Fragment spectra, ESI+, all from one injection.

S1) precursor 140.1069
strong (>30%): 140.1070 [precursor]
medium (5-30%): 74.0967 [C4H12N+] 95.0855 [C7H11+] 111.0678 112.0758 [C6H10NO+] 122.0964 [C8H12N+] 123.0804 [C8H11O+]
weak (<5%): 55.0547 [C4H7+] 56.0500 [C3H6N+] 56.9652 67.0545 [C5H7+] 69.0703 [C5H9+] 84.0445 [C4H6NO+] 84.0809 [C5H10N+] 97.1013 [C7H13+] 100.0759 [C5H10NO+] 105.0699 [C8H9+] 110.0600 [C6H8NO+] 112.1123 [C7H14N+] 114.0889 116.9658 125.0835
-> The ion is C8H14NO+. RT 169 s.

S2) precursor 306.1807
strong (>30%): 289.1542 [C16H21N2O3+] 306.1809 [precursor]
medium (5-30%): 70.0655 [C4H8N+] 72.0811 [C4H10N+] 84.0810 [C5H10N+] 86.0965 [C5H12N+] 110.0713 [C5H8N3+] 120.0809 [C8H10N+] 124.0757 [C7H10NO+] 129.1023 [C6H13N2O+] 136.0759 [C8H10NO+] 138.0914 [C8H12NO+] 149.0710 [C8H9N2O+] 164.0707 [C9H10NO2+] 167.0815 [C8H11N2O2+] 169.0973 [C8H13N2O2+] 180.1020 [C10H14NO2+] 181.0974 [C9H13N2O2+] 182.0813 [C9H12NO3+] 260.1145 [C14H16N2O3+•]
weak (<5%): 165.0747 261.1238 [C14H17N2O3+]
-> Best ion formula, uncertain: C16H24N3O3+. RT 170 s.

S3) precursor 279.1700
strong (>30%): 120.0808 [C8H10N+]
medium (5-30%): 72.0811 [C4H10N+] 86.0965 [C5H12N+] 132.1019 [C6H14NO2+] 279.1700 [precursor]
weak (<5%): 84.0809 121.0842 133.0648 180.1019 219.1494 [C13H19N2O+]
-> The ion is C15H23N2O3+. Class: Carboxylic acids and derivatives. RT 173 s.

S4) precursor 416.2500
strong (>30%): 86.0965 [C5H12N+]
medium (5-30%): 70.0654 [C4H8N+] 72.0810 [C4H10N+] 84.0809 [C5H10N+] 112.0869 [C5H10N3+] 116.0706 [C5H10NO2+] 129.1022 [C6H13N2O+] 132.1019 [C6H14NO2+] 143.1179 [C7H15N2O+] 172.0719 [C6H10N3O3+] 173.1285 [C8H17N2O2+] 185.1648 [C10H21N2O+] 201.1232 [C9H17N2O3+]
weak (<5%): 120.0808 [C8H10N+] 127.0501 [C5H7N2O2+] 172.0962 203.1390 213.1596 229.1543 [C11H21N2O3+] 245.1861 [C12H25N2O3+] 285.1552 [C12H21N4O4+] 286.1383
-> Likely formula C18H33N5O6 ([M+H]+, ion C18H34N5O6+). Class: Polypeptides. RT 162 s.

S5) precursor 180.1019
strong (>30%): 180.1020 [precursor]
medium (5-30%): 120.0808 [C8H10N+] 121.0888 [C8H11N+•] 138.0914 [C8H12NO+] 162.0915 [C10H12NO+]
weak (<5%): 56.9653 84.0809 [C5H10N+] 86.0964 110.0963 [C7H12N+] 111.9683 120.0444 [C7H6NO+] 121.0645 [C8H9O+] 129.9789 134.0965 [C9H12N+] 136.1123 [C9H14N+] 151.1311 157.9926 163.1231
-> The ion is C10H14NO2+. Co-elutes with S2, which gives this ion as a fragment: possibly formed in the source. RT 173 s.

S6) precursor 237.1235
strong (>30%): 124.0758 [C7H10NO+]
medium (5-30%): 96.0808 [C6H10N+] 112.0393 [C5H6NO2+] 113.0597 [C6H9O2+] 126.0914 [C7H12NO+] 138.0914 [C8H12NO+]
weak (<5%): 81.0701 84.0445 84.0809 86.0965 114.0631 125.0782 170.0603 176.1072 191.1180 218.1004 219.1141 237.1242 [precursor]
-> The ion is C12H17N2O3+. RT 170 s.

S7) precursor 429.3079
strong (>30%): 70.0655 [C4H8N+] 72.0811 [C4H10N+] 84.0809 [C5H10N+] 86.0965 [C5H12N+] 129.1023 [C6H13N2O+] 171.1493 [C9H19N2O+] 199.1442 [C10H19N2O2+] 229.1548 [C11H21N2O3+]
medium (5-30%): 74.0603 [C3H8NO+] 84.0445 [C4H6NO+] 110.0714 [C5H8N3+] 120.0809 [C8H10N+] 130.0651 [C9H8N+] 132.0810 [C9H10N+] 132.1021 [C6H14NO2+] 136.0758 [C8H10NO+] 159.0918 [C10H11N2+] 170.0602 [C11H8NO+] 173.1286 [C8H17N2O2+] 231.1705 [C11H23N2O3+] 255.1488 272.1751
-> Likely formula C21H40N4O5 ([M+H]+, ion C21H41N4O5+). RT 177 s.

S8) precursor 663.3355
strong (>30%): 70.0655 [C4H8N+] 141.1022 [C7H13N2O+] 169.0973 [C8H13N2O2+] 286.1758 [C13H24N3O4+]
medium (5-30%): 72.0811 [C4H10N+] 74.0604 [C3H8NO+] 84.0446 [C4H6NO+] 84.0811 [C5H10N+] 86.0965 [C5H12N+] 102.0549 [C4H8NO2+] 120.0808 [C8H10N+] 129.1024 [C6H13N2O+] 189.1236 [C8H17N2O3+] 213.0875 215.1393 [C10H19N2O3+] 231.1136 [C13H15N2O2+] 249.1233 [C13H17N2O3+] 275.1030 287.1789 360.1550 [C18H22N3O5+] 387.2260
weak (<5%): 187.1074 [C8H15N2O3+]
-> Likely formula C31H46N6O10 ([M+H]+, ion C31H47N6O10+). Class: Polypeptides. RT 173 s.
Chance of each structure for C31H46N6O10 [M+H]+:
- CC(NC(=O)C1CCCN1C(=O)C(NC(=O)C(Cc1ccccc1)NC(=O)C(N)CCC(=O)O)C(C)O)C(=O)NC(C(=O)O)C(C)C (in silico) (18%)
- none of these (82%)

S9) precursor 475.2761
strong (>30%): 86.0965 [C5H12N+] 203.1027 [C8H15N2O4+] 231.0976 [C9H15N2O5+] 245.1859 [C12H25N2O3+]
medium (5-30%): 70.0654 [C4H8N+] 72.0811 [C4H10N+] 74.0603 [C3H8NO+] 84.0445 [C4H6NO+] 84.0809 [C5H10N+] 101.0710 [C4H9N2O+] 102.0549 [C4H8NO2+] 129.1022 [C6H13N2O+] 132.1019 [C6H14NO2+] 136.0758 [C8H10NO+] 140.0706 [C7H10NO2+] 168.0657 [C8H10NO3+] 185.0920 [C8H13N2O3+] 201.1233 [C9H17N2O3+] 229.1185 [C10H17N2O4+] 344.1820 [C15H26N3O6+]
weak (<5%): 215.1392 [C10H19N2O3+] 247.1288 [C10H19N2O5+]
-> Likely formula C21H38N4O8 ([M+H]+, ion C21H39N4O8+). RT 168 s.

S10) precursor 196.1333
strong (>30%): 138.0914 [C8H12NO+] 150.1279 [C10H16N+] 178.1227 [C11H16NO+]
medium (5-30%): 179.1262 196.1335 [precursor]
weak (<5%): 71.0495 89.0598 93.0700 94.0652 97.0648 108.0809 122.0964 126.0914 136.0758 [C8H10NO+] 139.0948 150.0929 151.1313 178.0898
-> The ion is C11H18NO2+. RT 173 s.

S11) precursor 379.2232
strong (>30%): 70.0655 [C4H8N+] 86.0965 [C5H12N+] 120.0809 [C8H10N+] 168.1384 [C10H18NO+] 186.1490 [C10H20NO2+] 187.1440 [C9H19N2O2+] 202.1227 [C13H16NO+] 220.1335 [C13H18NO2+]
medium (5-30%): 72.0811 [C4H10N+] 74.0603 [C3H8NO+] 84.0445 [C4H6NO+] 84.0809 [C5H10N+] 101.0599 [C5H9O2+] 101.0709 [C4H9N2O+] 110.0713 112.0757 [C6H10NO+] 129.1023 [C6H13N2O+] 196.1330 [C11H18NO2+] 215.1391 [C10H19N2O3+] 221.1280 [C12H17N2O2+] 230.1177 [C14H16NO2+] 379.2230 [precursor]
-> Likely formula C20H30N2O5 ([M+H]+, ion C20H31N2O5+). Class: Carboxylic acids and derivatives. RT 166 s.

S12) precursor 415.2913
strong (>30%): 86.0966 [C5H12N+]
medium (5-30%): 70.0655 [C4H8N+] 72.0811 [C4H10N+] 84.0445 [C4H6NO+] 84.0809 [C5H10N+] 110.0714 [C5H8N3+] 120.0809 [C8H10N+] 129.1023 [C6H13N2O+] 143.1181 [C7H15N2O+] 157.1337 [C8H17N2O+] 171.1128 [C8H15N2O2+] 185.1288 [C9H17N2O2+] 185.1648 [C10H21N2O+] 231.1704 [C11H23N2O3+] 245.1860 [C12H25N2O3+]
weak (<5%): 87.0997 118.0864 126.0550 132.1020 [C6H14NO2+] 201.1238 203.1396 213.1601 [C11H21N2O2+]
-> Likely formula C20H38N4O5 ([M+H]+, ion C20H39N4O5+). Class: Polypeptides. RT 176 s.

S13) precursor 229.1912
strong (>30%): 70.0655 [C4H8N+] 86.0966 [C5H12N+] 128.1071 [C7H14NO+] 145.1337 [C7H17N2O+] 229.1911 [precursor]
medium (5-30%): 81.0701 124.0759 [C7H10NO+] 170.1542 [C10H20NO+] 187.1805 [C10H23N2O+]
weak (<5%): 57.0704 69.0701 [C5H9+] 72.0447 [C3H6NO+] 72.0812 [C4H10N+] 84.0809 [C5H10N+] 85.0649 [C5H9O+] 116.0706 [C5H10NO2+] 146.1376 164.1077 194.1178 210.1129 211.1801 [C12H23N2O+] 212.1648 [C12H22NO2+]
-> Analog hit: a known compound | CCC(=O)NCCCCCNC(C)=O | [M+H]+ | delta +28.0313 | +C2H4. Formula C12H24N2O2, [M+H]+. The link is tentative. RT 171 s.

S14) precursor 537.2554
strong (>30%): 86.0966 [C5H12N+] 120.0809 [C8H10N+]
medium (5-30%): 70.0655 [C4H8N+] 72.0811 [C4H10N+] 84.0446 [C4H6NO+] 84.0809 [C5H10N+] 102.0550 [C4H8NO2+] 122.0094 129.1022 [C6H13N2O+] 132.1020 [C6H14NO2+] 195.0767 [C9H11N2O3+] 231.0972 [C9H15N2O5+] 241.0818 [C10H13N2O5+] 259.0921 [C10H15N2O6+] 279.1701 [C15H23N2O3+]
weak (<5%): 121.0843 129.0658 [C5H9N2O2+] 136.0759 167.0814 173.0558 213.0867 233.1652 [C14H21N2O+]
-> The ion is C25H37N4O9+. Class: Polypeptides. RT 176 s.

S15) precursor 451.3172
strong (>30%): 84.0809 [C5H10N+] 86.0965 [C5H12N+] 433.3057 [C25H41N2O4+]
medium (5-30%): 70.0655 [C4H8N+] 72.0811 [C4H10N+] 103.1231 [C5H15N2+] 120.0809 [C8H10N+] 129.1023 [C6H13N2O+] 137.0961 [C9H13O+] 187.1441 [C9H19N2O2+] 434.3129 451.3134 [precursor]
weak (<5%): 74.0603 84.0445 [C4H6NO+] 102.0551 110.0716 124.0760 136.0756 166.0862 275.2007 350.2334 [C20H32NO4+] 352.2200
-> The ion is C25H43N2O5+. RT 172 s.

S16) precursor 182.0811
strong (>30%): 136.0758 [C8H10NO+] 164.0707 [C9H10NO2+]
medium (5-30%): 113.9637 131.9743 165.0743
weak (<5%): 72.9374 108.0808 137.0793 140.0706 141.9585 159.9694 182.0818 [precursor]
-> Likely formula C9H11NO3 ([M+H]+, ion C9H12NO3+). RT 168 s.

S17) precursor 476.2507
strong (>30%): 86.0965 [C5H12N+] 132.0808 [C9H10N+] 216.1134 [C12H14N3O+] 244.1080 [C13H14N3O2+]
medium (5-30%): 70.0654 [C4H8N+] 72.0811 [C4H10N+] 84.0446 [C4H6NO+] 84.0809 [C5H10N+] 85.0398 [C3H5N2O+] 110.0714 [C5H8N3+] 120.0809 [C8H10N+] 129.1023 [C6H13N2O+] 130.0652 [C9H8N+] 159.0920 [C10H11N2+] 187.0867 [C11H11N2O+] 215.1393 [C10H19N2O3+] 233.1498 [C10H21N2O4+] 245.1118 357.1922 [C19H25N4O3+]
weak (<5%): 120.0659 [C4H10NO3+] 136.0761 [C8H10NO+] 199.0863 [C12H11N2O+]
-> Likely formula C23H33N5O6 ([M+H]+, ion C23H34N5O6+). Class: Polypeptides. RT 179 s.
Chance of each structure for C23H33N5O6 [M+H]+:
- CC(C)CC(NC(=O)C(NC(=O)C(Cc1c[nH]c2ccccc12)NC(=O)CN)C(C)O)C(=O)O (10%)
- CC(C)CC(NC(=O)C(Cc1c[nH]c2ccccc12)NC(=O)CN)C(=O)NC(C(=O)O)C(C)O (in silico) (9%)
- none of these (81%)

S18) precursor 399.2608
strong (>30%): 70.0655 [C4H8N+] 86.0966 [C5H12N+] 229.1548 [C11H21N2O3+]
medium (5-30%): 72.0811 [C4H10N+] 84.0809 [C5H10N+] 116.0706 [C5H10NO2+] 120.0809 129.1022 [C6H13N2O+] 130.0650 143.1180 [C7H15N2O+] 155.0815 [C7H11N2O2+] 159.0918 213.1236 230.1581
weak (<5%): 84.0445 [C4H6NO+] 110.0714 132.1020 [C6H14NO2+] 170.0602 171.1125 183.1492 [C10H19N2O+] 239.1166 284.1380
-> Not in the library, but it fragments like diprotin A (CCC(C)C(N)C(=O)N1CCCC1C(=O)NC(C(=O)O)C(C)CC) offset by +57.0215 = +C2H3NO. So [M+H]+ of C19H34N4O5. The scaffold is a hypothesis. RT 174 s.

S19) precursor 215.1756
strong (>30%): 72.0811 [C4H10N+] 81.0700 [C6H9+] 99.0804 [C6H11O+] 198.1489 [C11H20NO2+] 215.1756 [precursor]
medium (5-30%): 70.0654 [C4H8N+] 71.0858 [C5H11+] 73.0650 [C4H9O+] 84.0809 [C5H10N+] 86.0965 [C5H12N+] 171.1380 [C10H19O2+] 196.1336
weak (<5%): 55.0547 [C4H7+] 100.0757 [C5H10NO+] 126.0914 128.1072 156.1022 170.1543 178.1232 197.1360 197.1651 199.1525
-> Likely formula C11H22N2O2 ([M+H]+, ion C11H23N2O2+). RT 167 s.
Chance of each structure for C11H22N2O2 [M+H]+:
- CCCCCC(=O)C(=O)NCCCCN (in silico) (18%)
- none of these (82%)

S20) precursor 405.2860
strong (>30%): 180.1019 [C10H14NO2+] 405.2862 [precursor]
medium (5-30%): 84.0809 [C5H10N+] 86.0965 [C5H12N+] 108.0807 [C7H10N+] 113.1073 [C6H13N2+] 150.0914 [C9H12NO+] 168.1019 [C9H14NO2+] 195.1127 [C10H15N2O2+] 257.1281 263.1750 [C15H23N2O2+] 280.2015 [C15H26N3O2+] 285.1230 387.2385 388.2603 [C22H34N3O3+]
weak (<5%): 70.0654 [C4H8N+] 72.0810 [C4H10N+] 103.1229 [C5H15N2+] 126.0914 [C7H12NO+] 178.0863 [C10H12NO2+] 303.1696 [C17H23N2O3+] 320.1967 [C17H26N3O3+]
-> Best ion formula, uncertain: C22H37N4O3+. RT 164 s.

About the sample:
Organism: Homo sapiens
Instrument: Q Exactive
Study design: Human stool samples from people with inflammatory bowel disease were analysed by untargeted LC-MS/MS in positive mode. The set includes solvent blanks, washes, standard mixes and a QC.
Preparation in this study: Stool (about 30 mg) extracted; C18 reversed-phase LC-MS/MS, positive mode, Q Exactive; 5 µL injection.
Clinical group: inflammatory bowel disease
Method: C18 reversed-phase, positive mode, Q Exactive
Material: feces
Project: SEED - Hyperbaric
